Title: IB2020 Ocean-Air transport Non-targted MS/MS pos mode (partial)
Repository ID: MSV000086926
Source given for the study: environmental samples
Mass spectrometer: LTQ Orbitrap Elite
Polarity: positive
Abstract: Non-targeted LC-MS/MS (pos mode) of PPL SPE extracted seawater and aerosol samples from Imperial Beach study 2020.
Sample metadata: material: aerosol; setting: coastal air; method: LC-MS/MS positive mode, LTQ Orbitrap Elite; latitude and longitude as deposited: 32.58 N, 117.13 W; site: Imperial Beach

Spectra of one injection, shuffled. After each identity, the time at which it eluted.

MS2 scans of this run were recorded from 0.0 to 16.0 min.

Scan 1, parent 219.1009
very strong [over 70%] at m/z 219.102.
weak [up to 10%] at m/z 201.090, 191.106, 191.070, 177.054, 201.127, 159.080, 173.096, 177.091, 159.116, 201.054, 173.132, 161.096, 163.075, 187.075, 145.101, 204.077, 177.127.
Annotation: Composition C13H15O3+; not identified further. Observed at 5.3 min.
Peak assignments: m/z 219.102 precursor; m/z 204.077 C12H12O3+•; m/z 201.090 C13H13O2+ loss of H2O; m/z 191.106 C12H15O2+ loss of CO; m/z 191.070 C11H11O3+ loss of C2H4; m/z 187.075 C12H11O2+ loss of CH4O; m/z 177.091 C11H13O2+ loss of C2H2O; m/z 177.054 C10H9O3+ loss of C3H6; m/z 173.096 C12H13O+ loss of CH2O2; m/z 163.075 C10H11O2+ loss of C3H4O; m/z 161.096 C11H13O+ loss of C2H2O2; m/z 159.080 C11H11O+ loss of C2H4O2; m/z 145.101 C11H13+ loss of C2H2O3

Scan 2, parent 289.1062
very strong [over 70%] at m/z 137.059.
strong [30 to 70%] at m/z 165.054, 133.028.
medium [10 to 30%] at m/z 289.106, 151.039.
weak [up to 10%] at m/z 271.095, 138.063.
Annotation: C16H17O5+; most likely C16H16O5 as [M+H]+. No structure assigned. Likely class: Stilbenes. Observed at 5.5 min.
Peak assignments: m/z 289.106 precursor; m/z 165.054 C9H9O3+ loss of C7H8O2; m/z 151.039 C8H7O3+ loss of C8H10O2; m/z 137.059 C8H9O2+ loss of C8H8O3; m/z 133.028 C8H5O2+ loss of C8H12O3
Chance of each structure for C16H16O5 [M+H]+: 1,2-bis(4-hydroxy-3-methoxyphenyl)ethanone, COc1cc(CC(=O)c2ccc(O)c(OC)c2)ccc1O 0.23; COc1ccc(C(=O)Cc2ccc(O)c(OC)c2)c(O)c1 0.03; other 0.74

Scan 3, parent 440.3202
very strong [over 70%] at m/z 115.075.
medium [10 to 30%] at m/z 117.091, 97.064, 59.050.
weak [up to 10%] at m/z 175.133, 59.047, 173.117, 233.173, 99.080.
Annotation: C21H46NO8+; most likely C21H42O8 as [M+NH4]+. No structure assigned. Observed at 6.7 min.
Peak assignments: m/z 175.133 C9H19O3+; m/z 117.091 C6H13O2+; m/z 115.075 C6H11O2+; m/z 97.064 C6H9O+; m/z 59.050 C3H7O+
Chance of each structure for C21H42O8 [M+NH4]+: CC(O)COC(C)COC(C)COC(C)COC(C)COC(C)COCC1CO1 (in silico) 0.13; other 0.87

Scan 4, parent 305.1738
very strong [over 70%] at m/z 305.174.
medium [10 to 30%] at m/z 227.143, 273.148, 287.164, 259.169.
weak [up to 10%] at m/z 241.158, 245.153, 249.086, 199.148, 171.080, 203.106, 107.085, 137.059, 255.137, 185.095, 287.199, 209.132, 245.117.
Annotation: Composition C18H25O4+; not identified further. Observed at 7.3 min.
Peak assignments: m/z 305.174 precursor; m/z 287.164 C18H23O3+ loss of H2O; m/z 273.148 C17H21O3+ loss of CH4O; m/z 259.169 C17H23O2+ loss of CH2O2; m/z 255.137 C17H19O2+ loss of CH6O2; m/z 245.153 C16H21O2+ loss of C2H4O2; m/z 245.117 C15H17O3+ loss of C3H8O; m/z 241.158 C17H21O+ loss of CH2O2 + H2O; m/z 227.143 C16H19O+ loss of C2H6O3; m/z 209.132 C16H17+ loss of C2H8O4; m/z 203.106 C13H15O2+ loss of C5H10O2; m/z 199.148 C15H19+ loss of C3H6O4; m/z 185.095 C13H13O+ loss of C5H12O3; m/z 171.080 C12H11O+ loss of C6H14O3; m/z 137.059 C8H9O2+ loss of C10H16O2; m/z 107.085 C8H11+ loss of C10H14O4

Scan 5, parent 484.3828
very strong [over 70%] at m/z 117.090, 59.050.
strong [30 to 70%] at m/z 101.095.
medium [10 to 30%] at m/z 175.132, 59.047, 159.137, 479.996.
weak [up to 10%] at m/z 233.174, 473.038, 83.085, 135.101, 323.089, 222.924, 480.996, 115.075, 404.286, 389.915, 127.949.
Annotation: C24H54NO8+; most likely C24H50O8 as [M+NH4]+. No structure assigned. Observed at 8.9 min.
Peak assignments: m/z 233.174 C12H25O4+; m/z 175.132 C9H19O3+; m/z 159.137 C9H19O2+; m/z 135.101 C6H15O3+; m/z 117.090 C6H13O2+; m/z 115.075 C6H11O2+; m/z 101.095 C6H13O+; m/z 83.085 C6H11+; m/z 59.050 C3H7O+
Chance of each structure for C24H50O8 [M+NH4]+: CCCOC(C)COC(C)COC(C)COC(C)COC(C)COC(C)COC(C)CO 0.27; CC(O)COC(C)COC(C)COC(C)COC(C)COC(C)COC(C)COC(C)C (in silico) 0.13; other 0.60

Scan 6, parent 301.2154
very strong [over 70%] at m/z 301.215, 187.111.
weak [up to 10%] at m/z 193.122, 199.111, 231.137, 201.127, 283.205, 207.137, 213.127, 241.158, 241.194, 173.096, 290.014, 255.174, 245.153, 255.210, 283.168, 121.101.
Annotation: C20H29O2+; most likely C20H28O2 as [M+H]+. No structure assigned. Observed at 9.3 min.
Peak assignments: m/z 301.215 precursor; m/z 283.205 C20H27O+ loss of H2O; m/z 231.137 C15H19O2+ loss of C5H10; m/z 213.127 C15H17O+ loss of C5H12O; m/z 207.137 C13H19O2+ loss of C7H10; m/z 201.127 C14H17O+ loss of C6H12O; m/z 199.111 C14H15O+ loss of C6H14O; m/z 193.122 C12H17O2+ loss of C8H12; m/z 187.111 C13H15O+ loss of C7H14O

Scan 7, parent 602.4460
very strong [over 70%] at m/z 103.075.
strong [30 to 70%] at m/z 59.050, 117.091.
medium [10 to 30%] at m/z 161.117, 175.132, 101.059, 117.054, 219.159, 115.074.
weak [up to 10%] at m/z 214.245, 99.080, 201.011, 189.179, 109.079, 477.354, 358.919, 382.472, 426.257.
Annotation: C29H64NO11+; most likely C29H60O11 as [M+NH4]+. No structure assigned. Likely class: Organooxygen compounds. Observed at 7.8 min.
Peak assignments: m/z 219.159 C11H23O4+; m/z 175.132 C9H19O3+; m/z 161.117 C8H17O3+; m/z 117.091 C6H13O2+; m/z 117.054 C5H9O3+; m/z 115.074 C6H11O2+; m/z 103.075 C5H11O2+; m/z 101.059 C5H9O2+; m/z 99.080 C6H11O+; m/z 59.050 C3H7O+
Chance of each structure for C29H60O11 [M+NH4]+: CC(O)COC(C)COC(C)COC(C)COC(C)COC(C)COC(C)COC(C)COC(C)COCCO (in silico) 0.09; CCOCC(O)COC(C)COC(C)COC(C)COC(C)COC(C)COC(C)COC(C)COC(C)CO 0.04; other 0.87

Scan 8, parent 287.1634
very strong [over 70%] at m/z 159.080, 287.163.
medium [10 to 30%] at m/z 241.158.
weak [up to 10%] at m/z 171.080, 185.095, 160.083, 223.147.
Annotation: Composition C18H23O3+; not identified further. Likely class: Prenol lipids. Observed at 8.4 min.
Peak assignments: m/z 287.163 precursor; m/z 241.158 C17H21O+ loss of CH2O2; m/z 185.095 C13H13O+ loss of C5H10O2; m/z 171.080 C12H11O+ loss of C6H12O2; m/z 159.080 C11H11O+ loss of C7H12O2

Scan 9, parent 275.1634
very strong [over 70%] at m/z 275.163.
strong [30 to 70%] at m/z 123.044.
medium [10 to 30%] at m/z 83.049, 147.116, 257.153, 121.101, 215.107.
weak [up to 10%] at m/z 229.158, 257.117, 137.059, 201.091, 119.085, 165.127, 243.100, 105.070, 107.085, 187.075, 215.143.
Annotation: Composition C17H23O3+; not identified further. Observed at 6.9 min.
Peak assignments: m/z 275.163 precursor; m/z 257.153 C17H21O2+ loss of H2O; m/z 229.158 C16H21O+ loss of CH2O2; m/z 215.143 C15H19O+ loss of C2H4O2; m/z 215.107 C14H15O2+ loss of C3H8O; m/z 201.091 C13H13O2+ loss of C4H10O; m/z 187.075 C12H11O2+ loss of C5H12O; m/z 165.127 C11H17O+ loss of C6H6O2; m/z 147.116 C11H15+ loss of C6H8O3; m/z 137.059 C8H9O2+ loss of C9H14O; m/z 123.044 C7H7O2+ loss of C10H16O; m/z 121.101 C9H13+ loss of C8H10O3; m/z 119.085 C9H11+ loss of C8H12O3; m/z 107.085 C8H11+ loss of C9H12O3; m/z 105.070 C8H9+ loss of C9H14O3; m/z 83.049 C5H7O+ loss of C12H16O2

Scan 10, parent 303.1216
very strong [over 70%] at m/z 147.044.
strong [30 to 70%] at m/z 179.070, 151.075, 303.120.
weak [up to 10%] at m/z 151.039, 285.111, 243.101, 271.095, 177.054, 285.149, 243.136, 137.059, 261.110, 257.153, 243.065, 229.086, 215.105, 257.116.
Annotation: C17H19O5+; most likely C17H18O5 as [M+H]+. No structure assigned. Observed at 6.2 min.
Peak assignments: m/z 303.120 precursor; m/z 285.111 C17H17O4+ loss of H2O; m/z 271.095 C16H15O4+ loss of CH4O; m/z 243.101 C15H15O3+ loss of C2H4O2; m/z 179.070 C10H11O3+ loss of C7H8O2; m/z 177.054 C10H9O3+ loss of C7H10O2; m/z 151.075 C9H11O2+ loss of C8H8O3; m/z 151.039 C8H7O3+ loss of C9H12O2; m/z 147.044 C9H7O2+ loss of C8H12O3; m/z 137.059 C8H9O2+ loss of C9H10O3
Chance of each structure for C17H18O5 [M+H]+: 1,2-bis(4-hydroxy-3-methoxyphenyl)propan-1-one, COc1cc(C(=O)C(C)c2ccc(O)c(OC)c2)ccc1O 0.17; other 0.83

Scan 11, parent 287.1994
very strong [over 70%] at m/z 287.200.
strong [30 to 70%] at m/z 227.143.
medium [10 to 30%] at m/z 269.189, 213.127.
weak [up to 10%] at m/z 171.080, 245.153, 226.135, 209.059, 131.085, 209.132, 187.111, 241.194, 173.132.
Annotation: C19H27O2+; most likely C19H26O2 as [M+H]+. No structure assigned. Likely class: Prenol lipids. Observed at 8.8 min.
Peak assignments: m/z 287.200 precursor; m/z 269.189 C19H25O+ loss of H2O; m/z 227.143 C16H19O+ loss of C3H8O; m/z 213.127 C15H17O+ loss of C4H10O; m/z 171.080 C12H11O+ loss of C7H16O
Chance of each structure for C19H26O2 [M+H]+: 19-Nor-4-hydroxyabieta-8,11,13-trien-7-one, CC(C)c1ccc2c(c1)C(=O)CC1C(C)(O)CCCC21C 0.40; 1,12-dihydroxy-20-norabieta-5(10),8,11,13-tetraene, CC(C)c1cc2c(cc1O)C1=C(CC2)C(C)(C)CCC1O 0.10; COc1cc2c(cc1C(C)C)C=C1C(C)(O)CCCC12C 0.06; other 0.44

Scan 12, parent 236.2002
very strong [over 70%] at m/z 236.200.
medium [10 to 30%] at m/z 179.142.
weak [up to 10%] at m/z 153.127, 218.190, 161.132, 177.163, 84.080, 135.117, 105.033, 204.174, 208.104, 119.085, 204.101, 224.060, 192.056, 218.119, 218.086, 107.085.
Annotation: Composition C15H26NO+; not identified further. Observed at 5.5 min.
Peak assignments: m/z 236.200 precursor; m/z 218.190 C15H24N+ loss of H2O; m/z 204.174 C14H22N+ loss of CH4O; m/z 179.142 C12H19O+ loss of C3H7N; m/z 177.163 C13H21+ loss of C2H5NO; m/z 161.132 C12H17+ loss of C3H9NO; m/z 153.127 C10H17O+ loss of C5H9N; m/z 135.117 C10H15+ loss of C5H11NO; m/z 119.085 C9H11+ loss of C6H15NO; m/z 107.085 C8H11+ loss of C7H15NO; m/z 105.033 C7H5O+ loss of C8H21N; m/z 84.080 C5H10N+ loss of C10H16O

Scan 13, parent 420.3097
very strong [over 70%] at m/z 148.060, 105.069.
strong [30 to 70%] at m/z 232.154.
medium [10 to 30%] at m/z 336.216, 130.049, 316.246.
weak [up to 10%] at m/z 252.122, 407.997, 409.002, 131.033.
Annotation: C25H42NO4+; most likely C25H41NO4 as [M+H]+. No structure assigned. Observed at 8.6 min.
Peak assignments: m/z 336.216 C19H30NO4+ loss of C6H12; m/z 316.246 C17H34NO4+ loss of C8H8; m/z 252.122 C13H18NO4+ loss of C12H24; m/z 232.154 C11H22NO4+ loss of C14H20; m/z 148.060 C5H10NO4+; m/z 130.049 C5H8NO3+; m/z 105.069 C8H9+

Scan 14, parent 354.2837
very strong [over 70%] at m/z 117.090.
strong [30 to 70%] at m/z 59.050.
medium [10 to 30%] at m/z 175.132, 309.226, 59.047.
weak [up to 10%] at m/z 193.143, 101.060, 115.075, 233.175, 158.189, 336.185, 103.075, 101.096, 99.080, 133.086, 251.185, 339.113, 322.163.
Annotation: C17H40NO6+; most likely C17H36O6 as [M+NH4]+. No structure assigned. Observed at 5.0 min.
Peak assignments: m/z 309.226 C15H33O6+ loss of C2H7N; m/z 193.143 C9H21O4+ loss of C8H19NO2; m/z 175.132 C9H19O3+ loss of C8H21NO3; m/z 158.189 C10H24N+ loss of C7H16O6; m/z 133.086 C6H13O3+; m/z 117.090 C6H13O2+; m/z 115.075 C6H11O2+; m/z 103.075 C5H11O2+; m/z 101.096 C6H13O+; m/z 101.060 C5H9O2+; m/z 99.080 C6H11O+; m/z 59.050 C3H7O+
Chance of each structure for C17H36O6 [M+NH4]+: CCOCC(C)OCC(C)OCC(C)OCC(C)OCC(C)O 0.19; CCOC(C)COC(C)COC(C)COC(C)COC(C)CO 0.14; other 0.67

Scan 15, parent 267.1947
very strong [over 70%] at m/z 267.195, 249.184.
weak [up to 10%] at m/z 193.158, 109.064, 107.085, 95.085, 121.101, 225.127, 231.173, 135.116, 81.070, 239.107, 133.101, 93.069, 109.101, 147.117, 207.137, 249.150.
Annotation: C16H27O3+; most likely C16H26O3 as [M+H]+. No structure assigned. Observed at 8.0 min.
Peak assignments: m/z 267.195 precursor; m/z 249.184 C16H25O2+ loss of H2O; m/z 231.173 C16H23O+ loss of 2 H2O; m/z 207.137 C13H19O2+ loss of C3H8O; m/z 193.158 C13H21O+ loss of C3H6O2; m/z 147.117 C11H15+ loss of C5H12O3; m/z 135.116 C10H15+ loss of C6H12O3; m/z 133.101 C10H13+ loss of C6H14O3; m/z 121.101 C9H13+ loss of C7H14O3; m/z 109.101 C8H13+ loss of C8H14O3; m/z 109.064 C7H9O+ loss of C9H18O2; m/z 107.085 C8H11+ loss of C8H16O3; m/z 95.085 C7H11+ loss of C9H16O3; m/z 93.069 C7H9+ loss of C9H18O3; m/z 81.070 C6H9+ loss of C10H18O3
Chance of each structure for C16H26O3 [M+H]+: 9-(5-propylfuran-2-yl)nonanoic acid, CCCc1ccc(CCCCCCCCC(=O)O)o1 0.08; 3,4-Dimethyl-5-propyl-2-furanheptanoic acid, CCCc1oc(CCCCCCC(=O)O)c(C)c1C 0.05; other 0.87

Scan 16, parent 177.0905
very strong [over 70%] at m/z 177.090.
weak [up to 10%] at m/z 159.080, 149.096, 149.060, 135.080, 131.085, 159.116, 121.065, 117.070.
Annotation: Composition C11H13O2+; not identified further. Observed at 5.6 min.
Peak assignments: m/z 177.090 precursor; m/z 159.080 C11H11O+ loss of H2O; m/z 149.096 C10H13O+ loss of CO; m/z 149.060 C9H9O2+ loss of C2H4; m/z 135.080 C9H11O+ loss of C2H2O; m/z 131.085 C10H11+ loss of CH2O2; m/z 121.065 C8H9O+ loss of C3H4O; m/z 117.070 C9H9+ loss of C2H4O2

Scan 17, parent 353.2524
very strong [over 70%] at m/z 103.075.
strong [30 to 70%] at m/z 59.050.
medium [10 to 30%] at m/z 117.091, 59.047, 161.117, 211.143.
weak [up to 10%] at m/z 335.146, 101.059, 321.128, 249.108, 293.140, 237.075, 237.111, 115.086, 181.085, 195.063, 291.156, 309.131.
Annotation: C17H37O7+; most likely C17H36O7 as [M+H]+. No structure assigned. Observed at 5.2 min.
Peak assignments: m/z 181.085 C10H13O3+ loss of C7H24O4; m/z 161.117 C8H17O3+ loss of C9H20O4; m/z 117.091 C6H13O2+; m/z 103.075 C5H11O2+; m/z 101.059 C5H9O2+; m/z 59.050 C3H7O+
Chance of each structure for C17H36O7 [M+H]+: CC(O)COC(C)COC(C)COC(C)COC(C)COC(C)O 0.09; CC(O)COC(C)COC(C)COC(C)COC(C)COCCO (in silico) 0.03; other 0.88

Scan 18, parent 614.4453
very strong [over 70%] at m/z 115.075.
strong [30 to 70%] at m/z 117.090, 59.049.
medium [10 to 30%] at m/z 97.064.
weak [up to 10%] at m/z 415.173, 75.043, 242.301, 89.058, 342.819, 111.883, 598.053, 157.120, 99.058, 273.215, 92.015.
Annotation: C30H64NO11+; most likely C30H60O11 as [M+NH4]+. No structure assigned. Observed at 8.6 min.
Peak assignments: m/z 117.090 C6H13O2+; m/z 115.075 C6H11O2+; m/z 97.064 C6H9O+; m/z 75.043 C3H7O2+; m/z 59.049 C3H7O+
Chance of each structure for C30H60O11 [M+NH4]+: CC(O)COC(C)COC(C)COC(C)COC(C)COC(C)COC(C)COC(C)COC(C)COCC1CO1 (in silico) 0.13; other 0.87

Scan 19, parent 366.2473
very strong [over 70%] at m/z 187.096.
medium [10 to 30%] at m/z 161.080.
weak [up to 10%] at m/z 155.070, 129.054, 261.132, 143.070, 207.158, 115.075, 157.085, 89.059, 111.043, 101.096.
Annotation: C17H36NO7+; most likely C17H32O7 as [M+NH4]+. No structure assigned. Observed at 8.2 min.
Peak assignments: m/z 207.158 C10H23O4+ loss of C7H13NO3; m/z 187.096 C9H15O4+ loss of C8H21NO3; m/z 161.080 C7H13O4+; m/z 155.070 C8H11O3+; m/z 143.070 C7H11O3+; m/z 129.054 C6H9O3+; m/z 115.075 C6H11O2+
Chance of each structure for C17H32O7 [M+NH4]+: CCCCOCCOCCOCCOC(=O)CCCCC(=O)OC (in silico) 0.15; other 0.85

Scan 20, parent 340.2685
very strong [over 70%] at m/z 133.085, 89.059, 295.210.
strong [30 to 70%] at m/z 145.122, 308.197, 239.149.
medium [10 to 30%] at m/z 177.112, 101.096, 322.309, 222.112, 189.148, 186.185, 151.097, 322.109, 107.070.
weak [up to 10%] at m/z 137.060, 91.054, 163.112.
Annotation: C16H38NO6+; most likely C16H34O6 as [M+NH4]+. No structure assigned. Observed at 5.3 min.
Peak assignments: m/z 295.210 C14H31O6+ loss of C2H7N; m/z 239.149 C10H23O6+ loss of C6H15N; m/z 186.185 C11H24NO+ loss of C5H14O5; m/z 177.112 C8H17O4+ loss of C8H21NO2; m/z 151.097 C6H15O4+ loss of C10H23NO2; m/z 145.122 C8H17O2+ loss of C8H21NO4; m/z 137.060 C8H9O2+; m/z 133.085 C6H13O3+; m/z 107.070 C4H11O3+; m/z 101.096 C6H13O+; m/z 91.054 C7H7+; m/z 89.059 C4H9O2+
Chance of each structure for C16H34O6 [M+NH4]+: CCCCOCCOCCOCCOCCOCCOCC 0.08; 2-[2-[2-[2-(2-hexoxyethoxy)ethoxy]ethoxy]ethoxy]ethanol, CCCCCCOCCOCCOCCOCCOCCO 0.08; other 0.84

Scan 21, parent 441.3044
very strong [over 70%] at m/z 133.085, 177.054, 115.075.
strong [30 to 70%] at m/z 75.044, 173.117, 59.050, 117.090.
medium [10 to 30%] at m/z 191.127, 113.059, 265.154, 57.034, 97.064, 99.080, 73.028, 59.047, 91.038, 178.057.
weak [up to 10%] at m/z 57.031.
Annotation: C21H45O9+; most likely C21H44O9 as [M+H]+. No structure assigned. Observed at 5.4 min.
Peak assignments: m/z 191.127 C9H19O4+; m/z 177.054 C10H9O3+; m/z 173.117 C9H17O3+; m/z 133.085 C6H13O3+; m/z 117.090 C6H13O2+; m/z 115.075 C6H11O2+; m/z 113.059 C6H9O2+; m/z 99.080 C6H11O+; m/z 97.064 C6H9O+; m/z 91.038 C3H7O3+; m/z 75.044 C3H7O2+; m/z 73.028 C3H5O2+; m/z 59.050 C3H7O+; m/z 57.034 C3H5O+
Chance of each structure for C21H44O9 [M+H]+: CC(O)COC(C)COCC(COCC(C)OCC(C)O)OCC(C)OCC(C)O 0.11; CC(CO)OCC(C)OCC(C)OCC(C)OCC(C)OCC(C)OCC(O)CO 0.04; other 0.85

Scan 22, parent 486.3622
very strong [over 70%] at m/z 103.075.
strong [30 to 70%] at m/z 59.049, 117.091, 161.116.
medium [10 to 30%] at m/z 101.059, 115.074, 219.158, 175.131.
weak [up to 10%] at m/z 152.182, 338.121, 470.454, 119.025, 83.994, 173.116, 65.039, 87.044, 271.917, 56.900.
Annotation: C23H52NO9+; most likely C23H48O9 as [M+NH4]+. No structure assigned. Observed at 6.6 min.
Peak assignments: m/z 219.158 C11H23O4+; m/z 175.131 C9H19O3+; m/z 173.116 C9H17O3+; m/z 161.116 C8H17O3+; m/z 117.091 C6H13O2+; m/z 115.074 C6H11O2+; m/z 103.075 C5H11O2+; m/z 101.059 C5H9O2+; m/z 87.044 C4H7O2+; m/z 59.049 C3H7O+
Chance of each structure for C23H48O9 [M+NH4]+: CC(O)COC(C)COC(C)COC(C)COC(C)COC(C)COC(C)COCCO (in silico) 0.09; CC(CO)OCC(C)OCC(C)OCC(C)OCC(C)OCC(C)OCC(C)OCCO (in silico) 0.03; other 0.88

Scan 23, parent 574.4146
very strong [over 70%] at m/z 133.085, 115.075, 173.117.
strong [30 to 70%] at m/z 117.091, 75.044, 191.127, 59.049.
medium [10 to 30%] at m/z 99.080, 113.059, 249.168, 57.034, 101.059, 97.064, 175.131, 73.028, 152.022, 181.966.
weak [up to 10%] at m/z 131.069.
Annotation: C27H60NO11+; most likely C27H56O11 as [M+NH4]+. No structure assigned. Observed at 6.5 min.
Peak assignments: m/z 249.168 C12H25O5+; m/z 191.127 C9H19O4+; m/z 175.131 C9H19O3+; m/z 173.117 C9H17O3+; m/z 133.085 C6H13O3+; m/z 131.069 C6H11O3+; m/z 117.091 C6H13O2+; m/z 115.075 C6H11O2+; m/z 113.059 C6H9O2+; m/z 101.059 C5H9O2+; m/z 99.080 C6H11O+; m/z 97.064 C6H9O+; m/z 75.044 C3H7O2+; m/z 73.028 C3H5O2+; m/z 59.049 C3H7O+; m/z 57.034 C3H5O+

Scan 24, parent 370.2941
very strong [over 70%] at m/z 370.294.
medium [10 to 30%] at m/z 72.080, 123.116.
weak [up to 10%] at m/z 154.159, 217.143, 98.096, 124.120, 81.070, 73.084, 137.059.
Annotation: C21H39NO4, [M+H]+: Methyl 1,2,2,6,6-pentamethyl-4-piperidinyl sebacate or an isomer (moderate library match). COC(=O)CCCCCCCCC(=O)OC1CC(C)(C)N(C)C(C)(C)C1. Observed at 6.5 min.
Peak assignments: m/z 370.294 precursor; m/z 154.159 C10H20N+; m/z 123.116 C9H15+; m/z 98.096 C6H12N+; m/z 81.070 C6H9+; m/z 72.080 C4H10N+

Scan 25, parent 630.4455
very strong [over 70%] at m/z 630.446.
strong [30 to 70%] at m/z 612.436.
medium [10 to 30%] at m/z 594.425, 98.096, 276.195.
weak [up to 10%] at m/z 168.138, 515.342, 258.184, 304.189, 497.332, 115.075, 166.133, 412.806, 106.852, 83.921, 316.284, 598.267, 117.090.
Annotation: Composition C36H60N3O6+; not identified further. Observed at 7.5 min.
Peak assignments: m/z 630.446 precursor; m/z 612.436 C36H58N3O5+ loss of H2O; m/z 594.425 C36H56N3O4+ loss of 2 H2O; m/z 316.284 C18H38NO3+; m/z 304.189 C18H26NO3+; m/z 276.195 C17H26NO2+; m/z 258.184 C17H24NO+; m/z 168.138 C10H18NO+; m/z 166.133 C9H16N3+; m/z 117.090 C6H13O2+; m/z 115.075 C6H11O2+; m/z 98.096 C6H12N+

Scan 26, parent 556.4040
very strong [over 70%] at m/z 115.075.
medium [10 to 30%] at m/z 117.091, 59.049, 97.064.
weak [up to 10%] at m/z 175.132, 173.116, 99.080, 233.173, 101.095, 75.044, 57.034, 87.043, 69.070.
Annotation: C27H58NO10+; most likely C27H54O10 as [M+NH4]+. No structure assigned. Observed at 8.1 min.
Peak assignments: m/z 175.132 C9H19O3+; m/z 117.091 C6H13O2+; m/z 115.075 C6H11O2+; m/z 97.064 C6H9O+; m/z 59.049 C3H7O+

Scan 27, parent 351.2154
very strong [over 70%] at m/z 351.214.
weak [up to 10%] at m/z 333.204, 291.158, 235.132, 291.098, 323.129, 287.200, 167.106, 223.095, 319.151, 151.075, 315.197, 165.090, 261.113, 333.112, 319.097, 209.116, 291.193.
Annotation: Composition C20H31O5+; not identified further. Observed at 7.7 min.
Peak assignments: m/z 351.214 precursor; m/z 333.204 C20H29O4+ loss of H2O; m/z 291.193 C18H27O3+ loss of C2H4O2; m/z 291.158 C17H23O4+ loss of C3H8O; m/z 287.200 C19H27O2+ loss of CH2O2 + H2O; m/z 235.132 C14H19O3+ loss of C6H12O2; m/z 223.095 C12H15O4+ loss of C8H16O; m/z 209.116 C12H17O3+ loss of C8H14O2; m/z 167.106 C10H15O2+ loss of C10H16O3; m/z 165.090 C10H13O2+ loss of C10H18O3; m/z 151.075 C9H11O2+
Chance of each structure for C20H30O5 [M+H]+: CC(C)(O)C1=CC23CC(C)(C(=O)O)C4CCCCC4(C)C2CC1OO3 0.14; other 0.86

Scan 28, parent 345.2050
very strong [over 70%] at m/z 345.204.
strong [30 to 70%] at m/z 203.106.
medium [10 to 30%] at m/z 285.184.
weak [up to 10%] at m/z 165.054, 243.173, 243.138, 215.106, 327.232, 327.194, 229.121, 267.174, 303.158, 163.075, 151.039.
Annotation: C21H29O4+; most likely C21H28O4 as [M+H]+. No structure assigned. Observed at 8.7 min.
Peak assignments: m/z 345.204 precursor; m/z 327.194 C21H27O3+ loss of H2O; m/z 285.184 C19H25O2+ loss of C2H4O2; m/z 243.173 C17H23O+ loss of C4H6O3; m/z 215.106 C14H15O2+ loss of C7H14O2; m/z 203.106 C13H15O2+ loss of C8H14O2; m/z 165.054 C9H9O3+ loss of C12H20O
Chance of each structure for C21H28O4 [M+H]+: COC(=O)C1(C)CCCC2(C)c3ccc(C(C)C)cc3OC(=O)CC12 0.07; COC(=O)C1(C)CCCC2(C)c3cc(O)c(C(C)C)cc3C(=O)CC12 0.04; COC(=O)C1(C)CCCC2(C)C3=C(CCC12)C(C(C)C)=CC(=O)C3=O 0.03; Methyl 15-hydroxy-7-oxodehydroabietate, COC(=O)C1(C)CCCC2(C)c3ccc(C(C)(C)O)cc3C(=O)CC12 0.03; other 0.83
